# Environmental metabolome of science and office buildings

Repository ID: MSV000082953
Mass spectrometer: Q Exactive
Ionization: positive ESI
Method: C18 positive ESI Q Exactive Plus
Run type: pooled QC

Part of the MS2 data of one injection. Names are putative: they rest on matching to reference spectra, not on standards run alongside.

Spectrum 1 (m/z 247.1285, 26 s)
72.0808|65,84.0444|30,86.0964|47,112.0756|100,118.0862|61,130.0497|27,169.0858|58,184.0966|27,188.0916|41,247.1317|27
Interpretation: Likely formula C10H18N2O5 ([M+H]+, ion C10H19N2O5+). Class: Carboxylic acids and derivatives.
Peak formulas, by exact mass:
- 72.0808: C4H10N+
- 84.0444: C4H6NO+
- 86.0964: C5H12N+
- 112.0756: C6H10NO+
- 118.0862: C5H12NO2+
- 130.0497: C5H8NO3+
- 169.0858: C9H13O3+ (CH6N2O2 lost)
- 184.0966: C9H14NO3+ (CH5NO2 lost)
- 188.0916: C8H14NO4+ (C2H5NO lost)
- 247.1317: C10H19N2O5+ (precursor)
Ranked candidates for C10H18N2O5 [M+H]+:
- gamma-glutamylvaline, CC(C)C(NC(=O)CCC(N)C(=O)O)C(=O)O: 0.10
- other: 0.90

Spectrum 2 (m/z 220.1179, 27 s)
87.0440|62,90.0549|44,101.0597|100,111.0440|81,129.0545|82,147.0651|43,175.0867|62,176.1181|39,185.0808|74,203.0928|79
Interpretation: Composition C9H18NO5+; not identified further.
Peak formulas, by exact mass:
- 87.0440: C4H7O2+
- 90.0549: C3H8NO2+
- 101.0597: C5H9O2+
- 111.0440: C6H7O2+
- 129.0545: C6H9O3+ (C3H9NO2 lost)
- 147.0651: C6H11O4+ (C3H7NO lost)
- 185.0808: C9H13O4+ (H2O + NH3 lost)

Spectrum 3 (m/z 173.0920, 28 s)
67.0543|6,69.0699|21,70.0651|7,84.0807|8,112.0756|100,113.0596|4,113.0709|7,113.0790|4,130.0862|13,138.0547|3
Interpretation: Composition C7H13N2O3+; not identified further.
Peak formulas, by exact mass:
- 67.0543: C5H7+
- 69.0699: C5H9+
- 70.0651: C4H8N+
- 84.0807: C5H10N+ (C2H3NO3 lost)
- 112.0756: C6H10NO+ (CH3NO2 lost)
- 113.0596: C6H9O2+ (CH4N2O lost)
- 113.0709: C5H9N2O+ (C2H4O2 lost)
- 130.0862: C6H12NO2+ (HNCO lost)

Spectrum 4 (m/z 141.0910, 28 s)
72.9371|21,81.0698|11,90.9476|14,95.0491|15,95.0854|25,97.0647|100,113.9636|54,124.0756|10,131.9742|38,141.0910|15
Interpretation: Composition C8H13O2+; not identified further.
Peak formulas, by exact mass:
- 81.0698: C6H9+ (C2H4O2 lost)
- 95.0491: C6H7O+ (C2H6O lost)
- 95.0854: C7H11+ (CH2O2 lost)
- 97.0647: C6H9O+ (C2H4O lost)
- 141.0910: C8H13O2+ (precursor)

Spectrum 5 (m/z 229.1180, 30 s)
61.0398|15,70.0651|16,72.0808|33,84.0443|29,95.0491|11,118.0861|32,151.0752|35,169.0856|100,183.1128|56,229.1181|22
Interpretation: Composition C10H17N2O4+; not identified further. Class: Carboxylic acids and derivatives.
Peak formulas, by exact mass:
- 70.0651: C4H8N+
- 72.0808: C4H10N+
- 84.0443: C4H6NO+
- 95.0491: C6H7O+
- 118.0861: C5H12NO2+
- 151.0752: C9H11O2+ (CH6N2O2 lost)
- 169.0856: C9H13O3+ (CH4N2O lost)
- 183.1128: C9H15N2O2+ (CH2O2 lost)
- 229.1181: C10H17N2O4+ (precursor)

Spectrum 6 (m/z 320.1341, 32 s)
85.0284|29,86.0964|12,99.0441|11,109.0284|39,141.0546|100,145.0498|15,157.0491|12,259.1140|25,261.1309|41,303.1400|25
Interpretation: Likely formula C13H18O8 ([M+NH4]+, ion C13H22NO8+).
Peak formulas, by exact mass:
- 85.0284: C4H5O2+
- 99.0441: C5H7O2+
- 109.0284: C6H5O2+
- 141.0546: C7H9O3+
- 145.0498: C6H9O4+
- 157.0491: C7H9O4+

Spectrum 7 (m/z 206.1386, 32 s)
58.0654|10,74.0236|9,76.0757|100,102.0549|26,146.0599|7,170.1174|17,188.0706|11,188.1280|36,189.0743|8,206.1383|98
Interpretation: Dexpanthenol, C9H19NO4, [M+H]+, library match (level 2). SMILES CC(C)(CO)C(O)C(=O)NCCCO Regioisomers cannot be ruled out by MS2.
Peak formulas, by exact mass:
- 58.0654: C3H8N+
- 74.0236: C2H4NO2+
- 76.0757: C3H10NO+
- 102.0549: C4H8NO2+ (piece *C(=O)NCCCO)
- 170.1174: C9H16NO2+ (2 H2O lost)
- 188.1280: C9H18NO3+ (H2O lost)
- 206.1383: C9H20NO4+ (precursor)

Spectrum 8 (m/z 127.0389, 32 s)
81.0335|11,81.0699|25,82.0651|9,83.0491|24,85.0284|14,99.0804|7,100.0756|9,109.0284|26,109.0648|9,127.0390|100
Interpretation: Composition C6H7O3+; not identified further.
Peak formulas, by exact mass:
- 81.0335: C5H5O+ (CH2O2 lost)
- 83.0491: C5H7O+ (CO2 lost)
- 85.0284: C4H5O2+ (C2H2O lost)
- 109.0284: C6H5O2+ (H2O lost)
- 127.0390: C6H7O3+ (precursor)
